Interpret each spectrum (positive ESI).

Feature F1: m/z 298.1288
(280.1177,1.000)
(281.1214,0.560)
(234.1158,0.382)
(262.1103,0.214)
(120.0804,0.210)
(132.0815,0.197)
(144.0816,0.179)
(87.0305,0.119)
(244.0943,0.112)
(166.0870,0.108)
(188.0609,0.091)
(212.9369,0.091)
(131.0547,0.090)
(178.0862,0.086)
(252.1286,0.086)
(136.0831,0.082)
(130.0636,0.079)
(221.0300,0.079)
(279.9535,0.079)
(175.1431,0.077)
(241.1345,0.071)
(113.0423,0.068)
The ion is C14H20NO6+. Estimated probability 0.92. Retention time: 128 s.
Peak assignments: 120.0804 C8H10N+; 132.0815 C9H10N+; 144.0816 C10H10N+; 166.0870 C9H12NO2+; 178.0862 C10H12NO2+; 244.0943 C11H16O6+•; 280.1177 C14H18NO5+ (loss of H2O)
Structure candidates for C14H19NO6 [M+H]+, most likely first: 0.08 COc1ccc(C=NC2C(O)OC(CO)C(O)C2O)cc1; 0.04 CC1=C(C(=O)O)C(CCCCC(=O)O)C(C(=O)O)=C(C)N1; 0.88 other

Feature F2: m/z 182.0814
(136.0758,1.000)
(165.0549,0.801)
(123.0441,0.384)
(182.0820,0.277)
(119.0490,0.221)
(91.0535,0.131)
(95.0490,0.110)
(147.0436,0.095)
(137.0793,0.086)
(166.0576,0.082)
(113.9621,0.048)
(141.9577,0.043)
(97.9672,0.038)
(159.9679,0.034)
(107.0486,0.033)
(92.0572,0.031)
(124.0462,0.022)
The ion is C9H12NO3+. Estimated probability 1.00. Retention time: 34 s.
Peak assignments: 91.0535 C7H7+ (loss of C2H5NO3); 95.0490 C6H7O+ (loss of C3H5NO2); 119.0490 C8H7O+ (loss of CH5NO2); 123.0441 C7H7O2+ (loss of C2H5NO); 136.0758 C8H10NO+ (loss of CH2O2); 147.0436 C9H7O2+ (loss of H2O + NH3); 165.0549 C9H9O3+ (loss of NH3); 182.0820 C9H12NO3+ precursor

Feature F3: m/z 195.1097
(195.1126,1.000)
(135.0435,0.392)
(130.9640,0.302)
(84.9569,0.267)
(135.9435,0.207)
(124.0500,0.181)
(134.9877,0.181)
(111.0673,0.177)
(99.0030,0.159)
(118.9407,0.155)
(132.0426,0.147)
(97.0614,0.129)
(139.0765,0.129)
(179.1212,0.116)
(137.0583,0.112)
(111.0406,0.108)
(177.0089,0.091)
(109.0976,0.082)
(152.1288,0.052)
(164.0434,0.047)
No confident match or formula. Retention time: 93 s.

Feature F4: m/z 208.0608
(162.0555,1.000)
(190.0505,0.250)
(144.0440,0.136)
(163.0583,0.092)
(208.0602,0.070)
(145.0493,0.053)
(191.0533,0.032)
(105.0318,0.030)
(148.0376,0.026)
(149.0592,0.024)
Ion C10H10NO4+, likely [M+H]+ of C10H9NO4; structure open. Estimated probability 0.97. Retention time: 141 s.
Peak assignments: 144.0440 C9H6NO+ (loss of CH2O2 + H2O); 162.0555 C9H8NO2+ (loss of CH2O2); 190.0505 C10H8NO3+ (loss of H2O); 208.0602 C10H10NO4+ precursor
Structure candidates for C10H9NO4 [M+H]+, most likely first: 0.08 2-(6-hydroxy-2-oxo-1,3-dihydroindol-3-yl)acetic acid, O=C(O)CC1C(=O)Nc2cc(O)ccc21; 0.07 2-(7-hydroxy-2-oxo-1,3-dihydroindol-3-yl)acetic acid, O=C(O)CC1C(=O)Nc2c(O)cccc21; 0.05 2-(5-hydroxy-2-oxo-1,3-dihydroindol-3-yl)acetic acid, O=C(O)CC1C(=O)Nc2ccc(O)cc21 (in silico); 0.80 other

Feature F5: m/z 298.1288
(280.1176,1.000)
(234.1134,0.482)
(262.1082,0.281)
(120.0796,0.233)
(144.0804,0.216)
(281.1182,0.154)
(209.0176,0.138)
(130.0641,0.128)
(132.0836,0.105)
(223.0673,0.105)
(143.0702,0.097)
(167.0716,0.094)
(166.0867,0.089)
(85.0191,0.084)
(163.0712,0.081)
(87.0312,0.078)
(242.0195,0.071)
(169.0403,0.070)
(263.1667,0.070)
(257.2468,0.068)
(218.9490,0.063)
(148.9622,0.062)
The ion is C14H20NO6+. Estimated probability 0.96. Retention time: 127 s.
Peak assignments: 143.0702 C7H11O3+; 144.0804 C10H10N+; 166.0867 C9H12NO2+; 234.1134 C13H16NO3+ (loss of CH2O2 + H2O); 262.1082 C14H16NO4+ (loss of 2 H2O); 280.1176 C14H18NO5+ (loss of H2O)

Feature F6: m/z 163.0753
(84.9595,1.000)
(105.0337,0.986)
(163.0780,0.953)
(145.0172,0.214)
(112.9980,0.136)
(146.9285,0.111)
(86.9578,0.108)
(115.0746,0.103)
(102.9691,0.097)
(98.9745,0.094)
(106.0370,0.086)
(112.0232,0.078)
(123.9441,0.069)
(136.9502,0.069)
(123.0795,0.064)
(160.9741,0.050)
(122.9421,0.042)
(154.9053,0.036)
Unknown. Retention time: 87 s.

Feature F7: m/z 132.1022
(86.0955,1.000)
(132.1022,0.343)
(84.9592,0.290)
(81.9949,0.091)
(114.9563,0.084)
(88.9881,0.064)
Ion C6H14NO2+, likely [M+H]+ of C6H13NO2; structure open. Estimated probability 0.96. Retention time: 131 s.
Peak assignments: 86.0955 C5H12N+ (loss of CH2O2); 132.1022 C6H14NO2+ precursor
Structure candidates for C6H13NO2 [M+H]+, most likely first: 0.30 Isoleucine, CCC(C)C(N)C(=O)O; 0.04 Leucine, CC(C)CC(N)C(=O)O; 0.66 other

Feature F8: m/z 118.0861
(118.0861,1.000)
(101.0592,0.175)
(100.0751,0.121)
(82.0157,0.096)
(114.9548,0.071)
The ion is C5H12NO2+. Estimated probability 1.00. Retention time: 57 s.
Peak assignments: 100.0751 C5H10NO+ (loss of H2O); 101.0592 C5H9O2+ (loss of NH3); 118.0861 C5H12NO2+ precursor

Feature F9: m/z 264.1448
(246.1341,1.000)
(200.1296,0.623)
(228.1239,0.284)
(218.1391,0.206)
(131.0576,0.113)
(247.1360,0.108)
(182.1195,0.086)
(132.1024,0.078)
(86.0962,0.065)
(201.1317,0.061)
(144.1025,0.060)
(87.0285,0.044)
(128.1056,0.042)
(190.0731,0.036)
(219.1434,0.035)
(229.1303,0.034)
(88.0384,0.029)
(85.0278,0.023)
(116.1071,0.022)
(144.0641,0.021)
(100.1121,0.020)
Ion C11H22NO6+, likely [M+H]+ of C11H21NO6; structure open. Estimated probability 0.98. Retention time: 37 s.
Peak assignments: 86.0962 C5H12N+; 132.1024 C6H14NO2+; 144.1025 C7H14NO2+; 218.1391 C10H20NO4+ (loss of CH2O2); 228.1239 C11H18NO4+ (loss of 2 H2O); 246.1341 C11H20NO5+ (loss of H2O)
Structure candidates for C11H21NO6 [M+H]+, most likely first: 0.19 CC(C)CC(NCC(=O)C(O)C(O)CO)C(=O)O; 0.11 CC(C)CC(NCC1(O)OCC(O)C1O)C(=O)O (in silico); 0.04 CCC(C)C(NCC(=O)C(O)C(O)CO)C(=O)O; 0.66 other

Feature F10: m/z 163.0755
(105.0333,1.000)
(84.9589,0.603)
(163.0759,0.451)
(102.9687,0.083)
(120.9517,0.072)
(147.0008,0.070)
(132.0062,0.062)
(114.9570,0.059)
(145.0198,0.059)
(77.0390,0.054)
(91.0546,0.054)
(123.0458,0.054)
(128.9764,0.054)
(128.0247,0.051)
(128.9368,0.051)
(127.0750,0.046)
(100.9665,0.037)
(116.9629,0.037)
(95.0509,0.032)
The ion is C10H11O2+. May be an in-source fragment. Estimated probability 0.99. Retention time: 42 s.
Peak assignments: 77.0390 C6H5+ (loss of C4H6O2); 91.0546 C7H7+ (loss of C3H4O2); 105.0333 C7H5O+ (loss of C3H6O); 163.0759 C10H11O2+ precursor

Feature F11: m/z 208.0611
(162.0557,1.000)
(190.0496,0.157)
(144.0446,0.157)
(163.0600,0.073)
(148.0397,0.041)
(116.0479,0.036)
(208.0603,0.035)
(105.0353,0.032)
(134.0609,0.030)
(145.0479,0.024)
Ion C10H10NO4+, likely [M+H]+ of C10H9NO4; structure open. Estimated probability 0.97. Retention time: 142 s.
Peak assignments: 144.0446 C9H6NO+ (loss of CH2O2 + H2O); 148.0397 C8H6NO2+ (loss of C2H4O2); 162.0557 C9H8NO2+ (loss of CH2O2); 190.0496 C10H8NO3+ (loss of H2O); 208.0603 C10H10NO4+ precursor
Structure candidates for C10H9NO4 [M+H]+, most likely first: 0.08 2-(6-hydroxy-2-oxo-1,3-dihydroindol-3-yl)acetic acid, O=C(O)CC1C(=O)Nc2cc(O)ccc21; 0.07 2-(7-hydroxy-2-oxo-1,3-dihydroindol-3-yl)acetic acid, O=C(O)CC1C(=O)Nc2c(O)cccc21; 0.05 2-(5-hydroxy-2-oxo-1,3-dihydroindol-3-yl)acetic acid, O=C(O)CC1C(=O)Nc2ccc(O)cc21 (in silico); 0.80 other

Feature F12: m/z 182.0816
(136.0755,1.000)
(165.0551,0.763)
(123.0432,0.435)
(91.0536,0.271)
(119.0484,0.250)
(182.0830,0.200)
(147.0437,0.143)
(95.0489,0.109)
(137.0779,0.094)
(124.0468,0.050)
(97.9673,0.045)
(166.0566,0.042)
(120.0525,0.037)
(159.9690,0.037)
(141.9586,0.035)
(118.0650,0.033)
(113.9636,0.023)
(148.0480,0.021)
The ion is C9H12NO3+. Estimated probability 1.00. Retention time: 33 s.
Peak assignments: 91.0536 C7H7+ (loss of C2H5NO3); 95.0489 C6H7O+ (loss of C3H5NO2); 119.0484 C8H7O+ (loss of CH5NO2); 123.0432 C7H7O2+ (loss of C2H5NO); 136.0755 C8H10NO+ (loss of CH2O2); 147.0437 C9H7O2+ (loss of H2O + NH3); 165.0551 C9H9O3+ (loss of NH3); 182.0830 C9H12NO3+ precursor

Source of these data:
Species: Homo sapiens
Acquired on: maXis
Recent antibiotic use: <6 months
Material: stool
Extract: ethanol extraction
Project: CMI - UVA Fecal Metabolomics 10.11.2018
Tags: CMI, GNPS, Fecal, Metabolomics
